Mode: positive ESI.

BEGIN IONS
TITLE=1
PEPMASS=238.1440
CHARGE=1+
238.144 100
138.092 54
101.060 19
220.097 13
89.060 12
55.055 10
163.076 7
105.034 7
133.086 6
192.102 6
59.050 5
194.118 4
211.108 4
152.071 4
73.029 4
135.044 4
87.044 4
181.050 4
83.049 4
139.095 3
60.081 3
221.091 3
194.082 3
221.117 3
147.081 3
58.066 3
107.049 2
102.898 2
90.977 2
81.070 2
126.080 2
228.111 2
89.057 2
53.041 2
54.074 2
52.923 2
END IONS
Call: Composition C13H20NO3+; not identified further. Observed at 1.8 min.
Peak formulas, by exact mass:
- 55.055 = C4H7+
- 58.066 = C3H8N+
- 59.050 = C3H7O+
- 60.081 = C3H10N+
- 73.029 = C3H5O2+
- 81.070 = C6H9+
- 83.049 = C5H7O+
- 87.044 = C4H7O2+
- 101.060 = C5H9O2+
- 105.034 = C7H5O+
- 107.049 = C7H7O+
- 135.044 = C8H7O2+
- 138.092 = C8H12NO+
- 147.081 = C10H11O+ loss of C3H9NO2
- 152.071 = C8H10NO2+ loss of C5H10O
- 163.076 = C10H11O2+ loss of C3H9NO
- 192.102 = C11H14NO2+ loss of C2H6O
- 194.082 = C10H12NO3+ loss of C3H8
- 194.118 = C11H16NO2+ loss of C2H4O
- 221.117 = C13H17O3+ loss of NH3
- 238.144 = precursor

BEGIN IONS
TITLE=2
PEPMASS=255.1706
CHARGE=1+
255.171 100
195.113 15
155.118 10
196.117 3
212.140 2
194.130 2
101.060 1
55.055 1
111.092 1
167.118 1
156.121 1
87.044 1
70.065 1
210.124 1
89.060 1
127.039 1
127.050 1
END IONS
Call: Composition C13H23N2O3+; not identified further. This ion alone may not settle the call. Observed at 0.8 min.
Peak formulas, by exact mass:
- 55.055 = C4H7+
- 70.065 = C4H8N+
- 87.044 = C4H7O2+
- 101.060 = C5H9O2+
- 111.092 = C6H11N2+
- 155.118 = C8H15N2O+
- 167.118 = C9H15N2O+ loss of C4H8O2
- 194.130 = C12H18O2+•
- 195.113 = C10H15N2O2+ loss of C3H8O
- 255.171 = precursor

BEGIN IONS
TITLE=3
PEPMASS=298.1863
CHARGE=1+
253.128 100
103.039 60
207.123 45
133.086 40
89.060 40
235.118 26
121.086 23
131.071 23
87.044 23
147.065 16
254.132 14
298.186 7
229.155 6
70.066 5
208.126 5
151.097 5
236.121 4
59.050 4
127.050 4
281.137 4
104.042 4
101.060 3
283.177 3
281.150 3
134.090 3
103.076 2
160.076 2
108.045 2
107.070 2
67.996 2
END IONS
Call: C12H28NO7+; most likely C12H24O7 as [M+NH4]+. No structure assigned. Class: Carboxylic acids and derivatives. Observed at 1.1 min.
Structure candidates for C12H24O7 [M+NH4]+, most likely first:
- CCOC(=O)COCCOCCOCCOCCO 0.48
- something else 0.52
Peak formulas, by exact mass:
- 87.044 = C4H7O2+
- 89.060 = C4H9O2+
- 103.039 = C4H7O3+
- 121.086 = C5H13O3+
- 131.071 = C6H11O3+
- 133.086 = C6H13O3+
- 147.065 = C6H11O4+
- 151.097 = C6H15O4+
- 207.123 = C9H19O5+ loss of C3H9NO2
- 235.118 = C10H19O6+ loss of C2H9NO
- 253.128 = C10H21O7+ loss of C2H7N
- 298.186 = precursor

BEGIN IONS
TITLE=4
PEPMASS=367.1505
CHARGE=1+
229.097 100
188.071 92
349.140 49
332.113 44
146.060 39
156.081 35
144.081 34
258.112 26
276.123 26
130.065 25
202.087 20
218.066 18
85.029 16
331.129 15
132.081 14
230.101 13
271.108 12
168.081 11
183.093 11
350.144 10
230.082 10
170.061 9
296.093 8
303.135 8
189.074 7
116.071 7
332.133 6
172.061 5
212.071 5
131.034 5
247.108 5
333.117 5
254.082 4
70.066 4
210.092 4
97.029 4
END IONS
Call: [M+H]+ of C17H22N2O7. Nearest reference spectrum 1-beta-D-Glucopyranosyl-L-tryptophan, NC(Cc1cn(C2OC(CO)C(O)C(O)C2O)c2ccccc12)C(=O)O; the fit is partial, so an isomer is as likely. Compound class: Nucleoside and nucleotide analogues. Observed at 1.0 min.
Peak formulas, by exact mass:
- 85.029 = C4H5O2+
- 130.065 = C9H8N+
- 132.081 = C9H10N+
- 144.081 = C10H10N+
- 146.060 = C9H8NO+
- 156.081 = C11H10N+
- 168.081 = C12H10N+
- 170.061 = C11H8NO+
- 172.061 = C7H10NO4+
- 183.093 = C12H11N2+
- 188.071 = C11H10NO2+
- 202.087 = C12H12NO2+
- 210.092 = C14H12NO+
- 218.066 = C8H12NO6+
- 229.097 = C13H13N2O2+
- 230.082 = C13H12NO3+
- 258.112 = C15H16NO3+
- 276.123 = C15H18NO4+ loss of C2H5NO3
- 303.135 = C16H19N2O4+ loss of CH2O2 + H2O
- 332.113 = C17H18NO6+ loss of H2O + NH3

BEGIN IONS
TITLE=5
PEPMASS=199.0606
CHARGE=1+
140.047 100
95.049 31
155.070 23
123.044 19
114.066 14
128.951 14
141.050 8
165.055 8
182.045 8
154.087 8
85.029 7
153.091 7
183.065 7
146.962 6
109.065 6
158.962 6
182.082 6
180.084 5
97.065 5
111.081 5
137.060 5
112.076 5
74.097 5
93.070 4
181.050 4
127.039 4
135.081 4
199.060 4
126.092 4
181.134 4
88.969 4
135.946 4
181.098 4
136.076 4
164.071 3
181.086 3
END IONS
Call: C9H11O5+; most likely C9H10O5 as [M+H]+. No structure assigned. Class: Benzene and substituted derivatives. Observed at 1.0 min.
Peak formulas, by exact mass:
- 85.029 = C4H5O2+
- 93.070 = C7H9+
- 95.049 = C6H7O+
- 97.065 = C6H9O+
- 109.065 = C7H9O+ loss of C2H2O4
- 111.081 = C7H11O+ loss of C2O4
- 123.044 = C7H7O2+ loss of C2H4O3
- 127.039 = C6H7O3+ loss of C3H4O2
- 137.060 = C8H9O2+ loss of CH2O3
- 140.047 = C7H8O3+•
- 155.070 = C8H11O3+ loss of CO2
- 181.050 = C9H9O4+ loss of H2O
- 199.060 = precursor

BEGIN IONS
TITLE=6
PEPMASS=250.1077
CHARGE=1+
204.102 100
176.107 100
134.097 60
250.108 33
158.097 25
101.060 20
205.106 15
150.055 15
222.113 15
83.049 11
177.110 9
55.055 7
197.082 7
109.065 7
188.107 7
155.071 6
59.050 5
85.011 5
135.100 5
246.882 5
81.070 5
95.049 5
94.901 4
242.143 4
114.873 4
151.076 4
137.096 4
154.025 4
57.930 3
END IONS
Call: Composition C13H16NO4+; not identified further. Observed at 1.3 min.
Peak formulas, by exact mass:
- 55.055 = C4H7+
- 59.050 = C3H7O+
- 81.070 = C6H9+
- 83.049 = C5H7O+
- 95.049 = C6H7O+
- 101.060 = C5H9O2+
- 109.065 = C7H9O+
- 134.097 = C9H12N+
- 150.055 = C8H8NO2+
- 155.071 = C8H11O3+ loss of C5H5NO
- 158.097 = C11H12N+ loss of C2H4O4
- 176.107 = C11H14NO+ loss of C2H2O3
- 188.107 = C12H14NO+ loss of CH2O3
- 197.082 = C10H13O4+ loss of C3H3N
- 204.102 = C12H14NO2+ loss of CH2O2
- 222.113 = C12H16NO3+ loss of CO
- 250.108 = precursor

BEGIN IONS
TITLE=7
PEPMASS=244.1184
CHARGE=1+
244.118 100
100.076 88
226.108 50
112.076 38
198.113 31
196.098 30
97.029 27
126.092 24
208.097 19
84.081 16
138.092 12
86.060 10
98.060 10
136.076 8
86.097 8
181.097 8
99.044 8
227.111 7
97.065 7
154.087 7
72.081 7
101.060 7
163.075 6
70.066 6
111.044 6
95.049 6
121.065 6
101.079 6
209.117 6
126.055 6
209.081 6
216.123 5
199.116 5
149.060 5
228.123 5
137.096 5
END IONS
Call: Composition C11H18NO5+; not identified further. Observed at 0.9 min.
Peak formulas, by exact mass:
- 70.066 = C4H8N+
- 72.081 = C4H10N+
- 84.081 = C5H10N+
- 86.060 = C4H8NO+
- 86.097 = C5H12N+
- 95.049 = C6H7O+
- 97.029 = C5H5O2+
- 97.065 = C6H9O+
- 98.060 = C5H8NO+
- 99.044 = C5H7O2+
- 100.076 = C5H10NO+
- 101.060 = C5H9O2+
- 111.044 = C6H7O2+
- 112.076 = C6H10NO+
- 121.065 = C8H9O+
- 126.055 = C6H8NO2+
- 126.092 = C7H12NO+
- 136.076 = C8H10NO+
- 137.096 = C9H13O+
- 138.092 = C8H12NO+
- 149.060 = C9H9O2+ loss of C2H9NO3
- 154.087 = C8H12NO2+ loss of C3H6O3
- 163.075 = C10H11O2+ loss of CH7NO3
- 196.098 = C10H14NO3+ loss of CH4O2
- 198.113 = C10H16NO3+ loss of CH2O2
- 208.097 = C11H14NO3+ loss of 2 H2O
- 209.081 = C11H13O4+ loss of H2O + NH3
- 216.123 = C10H18NO4+ loss of CO
- 226.108 = C11H16NO4+ loss of H2O
- 244.118 = precursor

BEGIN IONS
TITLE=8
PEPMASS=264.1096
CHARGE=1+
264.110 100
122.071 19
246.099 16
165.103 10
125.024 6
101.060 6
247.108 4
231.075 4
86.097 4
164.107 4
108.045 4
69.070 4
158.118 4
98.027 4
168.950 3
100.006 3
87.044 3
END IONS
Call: C11H14N5O3+; most likely C11H13N5O3 as [M+H]+. No structure assigned. Observed at 1.3 min.
Peak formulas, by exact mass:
- 69.070 = C5H9+
- 87.044 = C4H7O2+
- 101.060 = C5H9O2+
- 108.045 = C6H6NO+
- 122.071 = C6H8N3+
- 125.024 = C6H5O3+
- 165.103 = C9H13N2O+ loss of C2HN3O2
- 231.075 = C10H9N5O2+•
- 246.099 = C11H12N5O2+ loss of H2O
- 264.110 = precursor

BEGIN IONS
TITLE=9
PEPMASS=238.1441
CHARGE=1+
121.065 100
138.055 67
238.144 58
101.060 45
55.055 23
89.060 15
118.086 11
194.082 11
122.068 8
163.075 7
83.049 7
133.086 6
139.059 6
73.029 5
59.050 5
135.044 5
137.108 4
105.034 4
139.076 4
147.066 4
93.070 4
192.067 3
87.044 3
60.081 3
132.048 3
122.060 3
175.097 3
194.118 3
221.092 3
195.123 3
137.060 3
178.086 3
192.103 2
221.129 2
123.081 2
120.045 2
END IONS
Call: Composition C13H20NO3+; not identified further. Observed at 0.9 min.
Peak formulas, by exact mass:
- 55.055 = C4H7+
- 59.050 = C3H7O+
- 73.029 = C3H5O2+
- 83.049 = C5H7O+
- 101.060 = C5H9O2+
- 105.034 = C7H5O+
- 118.086 = C5H12NO2+
- 121.065 = C8H9O+
- 135.044 = C8H7O2+
- 138.055 = C7H8NO2+
- 163.075 = C10H11O2+ loss of C3H9NO
- 194.082 = C10H12NO3+ loss of C3H8
- 238.144 = precursor

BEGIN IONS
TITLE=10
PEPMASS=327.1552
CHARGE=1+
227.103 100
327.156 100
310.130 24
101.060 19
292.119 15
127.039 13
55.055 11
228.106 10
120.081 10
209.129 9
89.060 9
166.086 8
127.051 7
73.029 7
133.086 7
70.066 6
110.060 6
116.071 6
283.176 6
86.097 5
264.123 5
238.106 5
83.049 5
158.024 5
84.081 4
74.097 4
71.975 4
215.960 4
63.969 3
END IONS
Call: Best ion formula, uncertain: C15H23N2O6+. Observed at 0.8 min.
Peak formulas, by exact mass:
- 55.055 = C4H7+
- 70.066 = C4H8N+
- 73.029 = C3H5O2+
- 74.097 = C4H12N+
- 83.049 = C5H7O+
- 84.081 = C5H10N+
- 86.097 = C5H12N+
- 89.060 = C4H9O2+
- 101.060 = C5H9O2+
- 110.060 = C6H8NO+
- 116.071 = C5H10NO2+
- 120.081 = C8H10N+
- 127.039 = C6H7O3+
- 127.051 = C5H7N2O2+
- 133.086 = C6H13O3+
- 166.086 = C9H12NO2+
- 209.129 = C11H17N2O2+
- 227.103 = C10H15N2O4+
- 264.123 = C14H18NO4+ loss of CH5NO2
- 292.119 = C15H18NO5+ loss of H2O + NH3
- 310.130 = C15H20NO6+ loss of NH3
- 327.156 = precursor

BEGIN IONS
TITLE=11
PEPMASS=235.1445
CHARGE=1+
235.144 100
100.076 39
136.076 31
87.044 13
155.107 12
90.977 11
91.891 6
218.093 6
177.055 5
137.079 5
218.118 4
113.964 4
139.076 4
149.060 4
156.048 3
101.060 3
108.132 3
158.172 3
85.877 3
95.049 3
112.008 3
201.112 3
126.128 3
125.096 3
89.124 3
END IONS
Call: Composition C13H19N2O2+; not identified further. Observed at 1.4 min.
Peak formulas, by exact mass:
- 87.044 = C4H7O2+
- 95.049 = C6H7O+
- 100.076 = C5H10NO+
- 101.060 = C5H9O2+
- 125.096 = C8H13O+
- 126.128 = C8H16N+
- 136.076 = C8H10NO+ loss of C5H9NO
- 139.076 = C8H11O2+ loss of C5H8N2
- 149.060 = C9H9O2+ loss of C4H10N2
- 155.107 = C9H15O2+ loss of C4H4N2
- 218.118 = C13H16NO2+ loss of NH3
- 235.144 = precursor

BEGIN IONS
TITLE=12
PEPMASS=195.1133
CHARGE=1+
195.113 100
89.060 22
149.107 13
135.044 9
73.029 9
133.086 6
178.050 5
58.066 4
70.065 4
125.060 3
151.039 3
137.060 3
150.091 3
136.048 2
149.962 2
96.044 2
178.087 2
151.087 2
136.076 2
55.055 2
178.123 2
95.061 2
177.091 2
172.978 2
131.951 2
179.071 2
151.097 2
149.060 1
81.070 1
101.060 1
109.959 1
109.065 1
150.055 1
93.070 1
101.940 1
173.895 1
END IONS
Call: Composition C10H15N2O2+; not identified further. Observed at 1.1 min.
Peak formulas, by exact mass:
- 55.055 = C4H7+
- 58.066 = C3H8N+
- 70.065 = C4H8N+
- 73.029 = C3H5O2+
- 81.070 = C6H9+
- 93.070 = C7H9+
- 95.061 = C5H7N2+
- 96.044 = C5H6NO+ loss of C5H9NO
- 101.060 = C5H9O2+ loss of C5H6N2
- 109.065 = C7H9O+ loss of C3H6N2O
- 125.060 = C7H9O2+ loss of C3H6N2
- 135.044 = C8H7O2+ loss of C2H8N2
- 136.076 = C8H10NO+ loss of C2H5NO
- 137.060 = C8H9O2+ loss of C2H6N2
- 149.060 = C9H9O2+ loss of CH6N2
- 149.107 = C9H13N2+ loss of CH2O2
- 150.055 = C8H8NO2+ loss of C2H7N
- 150.091 = C9H12NO+ loss of CH3NO
- 151.087 = C8H11N2O+ loss of C2H4O
- 178.087 = C10H12NO2+ loss of NH3
- 195.113 = precursor

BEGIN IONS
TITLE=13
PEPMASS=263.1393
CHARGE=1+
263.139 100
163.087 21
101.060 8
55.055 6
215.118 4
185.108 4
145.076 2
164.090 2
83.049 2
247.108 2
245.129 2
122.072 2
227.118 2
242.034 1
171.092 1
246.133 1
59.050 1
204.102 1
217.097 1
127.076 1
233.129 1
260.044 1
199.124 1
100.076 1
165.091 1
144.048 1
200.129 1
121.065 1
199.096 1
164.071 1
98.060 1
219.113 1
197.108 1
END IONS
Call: Best ion formula, uncertain: C14H19N2O3+. Observed at 0.8 min.
Peak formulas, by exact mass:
- 55.055 = C4H7+
- 59.050 = C3H7O+
- 83.049 = C5H7O+
- 101.060 = C5H9O2+
- 145.076 = C9H9N2+
- 163.087 = C9H11N2O+
- 171.092 = C11H11N2+ loss of C3H8O3
- 185.108 = C12H13N2+ loss of C2H6O3
- 204.102 = C12H14NO2+ loss of C2H5NO
- 215.118 = C13H15N2O+ loss of CH4O2
- 217.097 = C12H13N2O2+ loss of C2H6O
- 227.118 = C14H15N2O+ loss of 2 H2O
- 245.129 = C14H17N2O2+ loss of H2O
- 247.108 = C13H15N2O3+ loss of CH4
- 263.139 = precursor

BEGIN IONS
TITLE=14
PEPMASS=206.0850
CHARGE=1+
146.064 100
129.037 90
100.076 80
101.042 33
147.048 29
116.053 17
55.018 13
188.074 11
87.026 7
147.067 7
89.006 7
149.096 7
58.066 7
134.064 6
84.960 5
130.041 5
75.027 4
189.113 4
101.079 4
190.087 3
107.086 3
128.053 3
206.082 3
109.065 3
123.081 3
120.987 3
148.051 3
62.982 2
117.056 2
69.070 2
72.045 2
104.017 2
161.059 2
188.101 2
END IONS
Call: C8H16NO3S+; most likely C8H15NO3S as [M+H]+. No structure assigned. Class: Carboxylic acids and derivatives. Observed at 1.5 min.
Structure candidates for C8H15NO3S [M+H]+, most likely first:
- 3-[(2R)-2-acetamidopropyl]sulfanylpropanoic acid, CC(=O)NC(C)CSCCC(=O)O 0.12
- 3-(3-acetamidopropylsulfanyl)propanoic acid, CC(=O)NCCCSCCC(=O)O 0.08
- something else 0.80
Peak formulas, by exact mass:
- 55.018 = C3H3O+
- 58.066 = C3H8N+
- 75.027 = C3H7S+
- 87.026 = C4H7S+
- 89.006 = C3H5OS+
- 100.076 = C5H10NO+
- 101.042 = C5H9S+
- 116.053 = C5H10NS+ loss of C3H6O3
- 129.037 = C6H9OS+ loss of C2H7NO2
- 134.064 = C5H12NOS+ loss of C3H4O2
- 146.064 = C6H12NOS+ loss of C2H4O2
- 147.048 = C6H11O2S+ loss of C2H5NO
- 188.074 = C8H14NO2S+ loss of H2O

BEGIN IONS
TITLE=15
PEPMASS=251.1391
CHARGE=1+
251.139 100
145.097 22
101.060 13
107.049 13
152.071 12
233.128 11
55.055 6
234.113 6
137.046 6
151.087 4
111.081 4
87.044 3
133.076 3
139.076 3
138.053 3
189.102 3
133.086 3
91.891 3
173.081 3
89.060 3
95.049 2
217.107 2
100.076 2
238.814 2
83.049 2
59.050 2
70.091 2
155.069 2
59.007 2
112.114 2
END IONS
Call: Composition C13H19N2O3+; not identified further. Observed at 0.8 min.
Peak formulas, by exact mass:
- 55.055 = C4H7+
- 59.050 = C3H7O+
- 83.049 = C5H7O+
- 87.044 = C4H7O2+
- 95.049 = C6H7O+
- 100.076 = C5H10NO+
- 101.060 = C5H9O2+
- 107.049 = C7H7O+
- 111.081 = C7H11O+
- 133.076 = C8H9N2+
- 139.076 = C8H11O2+
- 145.097 = C6H13N2O2+
- 151.087 = C8H11N2O+
- 152.071 = C8H10NO2+ loss of C5H9NO
- 189.102 = C11H13N2O+ loss of C2H6O2
- 233.128 = C13H17N2O2+ loss of H2O
- 234.113 = C13H16NO3+ loss of NH3
- 251.139 = precursor

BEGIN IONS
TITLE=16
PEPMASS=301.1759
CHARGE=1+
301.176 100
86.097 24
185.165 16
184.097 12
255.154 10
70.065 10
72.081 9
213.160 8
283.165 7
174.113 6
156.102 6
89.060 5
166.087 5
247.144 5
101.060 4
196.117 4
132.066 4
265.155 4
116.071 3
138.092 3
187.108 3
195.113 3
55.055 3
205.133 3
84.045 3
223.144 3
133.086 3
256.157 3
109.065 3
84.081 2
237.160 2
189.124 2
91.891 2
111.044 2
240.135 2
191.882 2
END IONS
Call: Best ion formula, uncertain: C14H25N2O5+. Observed at 0.8 min.
Peak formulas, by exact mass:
- 55.055 = C4H7+
- 70.065 = C4H8N+
- 72.081 = C4H10N+
- 84.045 = C4H6NO+
- 84.081 = C5H10N+
- 86.097 = C5H12N+
- 89.060 = C4H9O2+
- 101.060 = C5H9O2+
- 109.065 = C7H9O+
- 111.044 = C6H7O2+
- 116.071 = C5H10NO2+
- 132.066 = C5H10NO3+
- 133.086 = C6H13O3+
- 138.092 = C8H12NO+
- 156.102 = C8H14NO2+
- 166.087 = C9H12NO2+
- 174.113 = C8H16NO3+
- 184.097 = C9H14NO3+
- 185.165 = C10H21N2O+
- 187.108 = C8H15N2O3+
- 189.124 = C8H17N2O3+
- 195.113 = C10H15N2O2+
- 205.133 = C12H17N2O+ loss of C2H8O4
- 213.160 = C11H21N2O2+ loss of C3H4O3
- 223.144 = C12H19N2O2+ loss of C2H6O3
- 237.160 = C13H21N2O2+ loss of CH2O2 + H2O
- 247.144 = C14H19N2O2+ loss of 3 H2O
- 265.155 = C14H21N2O3+ loss of 2 H2O
- 283.165 = C14H23N2O4+ loss of H2O
- 301.176 = precursor

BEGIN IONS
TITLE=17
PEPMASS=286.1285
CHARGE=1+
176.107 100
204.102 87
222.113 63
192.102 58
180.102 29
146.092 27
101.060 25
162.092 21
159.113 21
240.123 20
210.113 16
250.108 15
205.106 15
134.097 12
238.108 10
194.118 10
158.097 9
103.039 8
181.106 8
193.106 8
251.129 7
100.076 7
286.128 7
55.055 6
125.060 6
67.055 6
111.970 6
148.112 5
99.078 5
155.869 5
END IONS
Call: C13H20NO6+; most likely C13H19NO6 as [M+H]+. No structure assigned. Observed at 1.3 min.
Peak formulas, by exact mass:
- 55.055 = C4H7+
- 67.055 = C5H7+
- 100.076 = C5H10NO+
- 101.060 = C5H9O2+
- 103.039 = C4H7O3+
- 125.060 = C7H9O2+
- 134.097 = C9H12N+
- 148.112 = C10H14N+
- 158.097 = C11H12N+
- 162.092 = C10H12NO+
- 176.107 = C11H14NO+
- 180.102 = C10H14NO2+
- 192.102 = C11H14NO2+ loss of C2H6O4
- 194.118 = C11H16NO2+ loss of C2H4O4
- 204.102 = C12H14NO2+ loss of CH6O4
- 210.113 = C11H16NO3+ loss of C2H4O3
- 222.113 = C12H16NO3+ loss of CH2O2 + H2O
- 238.108 = C12H16NO4+ loss of CH4O2
- 240.123 = C12H18NO4+ loss of CH2O2
- 250.108 = C13H16NO4+ loss of 2 H2O
- 286.128 = precursor

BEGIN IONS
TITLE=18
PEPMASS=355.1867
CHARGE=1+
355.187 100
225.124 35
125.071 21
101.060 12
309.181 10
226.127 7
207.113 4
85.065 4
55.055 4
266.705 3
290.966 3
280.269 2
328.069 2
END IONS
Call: Best ion formula, uncertain: C17H27N2O6+. Observed at 1.0 min.
Structure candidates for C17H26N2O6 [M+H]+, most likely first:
- CC(C)(CO)C(O)C(=O)NCCC(=O)NCCc1ccc(O)c(O)c1 0.07
- CC(C)CC1C(=O)N2CCCC2C2(O)OC(C(=O)O)(C(C)C)C(=O)N12 0.03
- something else 0.90
Peak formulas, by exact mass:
- 55.055 = C4H7+
- 85.065 = C5H9O+
- 101.060 = C5H9O2+
- 125.071 = C6H9N2O+
- 207.113 = C11H15N2O2+
- 225.124 = C11H17N2O3+
- 309.181 = C16H25N2O4+ loss of CH2O2
- 355.187 = precursor

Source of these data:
Organism: Homo sapiens
MS platform: Q Exactive
Study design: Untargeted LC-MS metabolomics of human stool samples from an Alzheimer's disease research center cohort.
Run details: material: stool
Title: U19 Stanford ADRC Samples
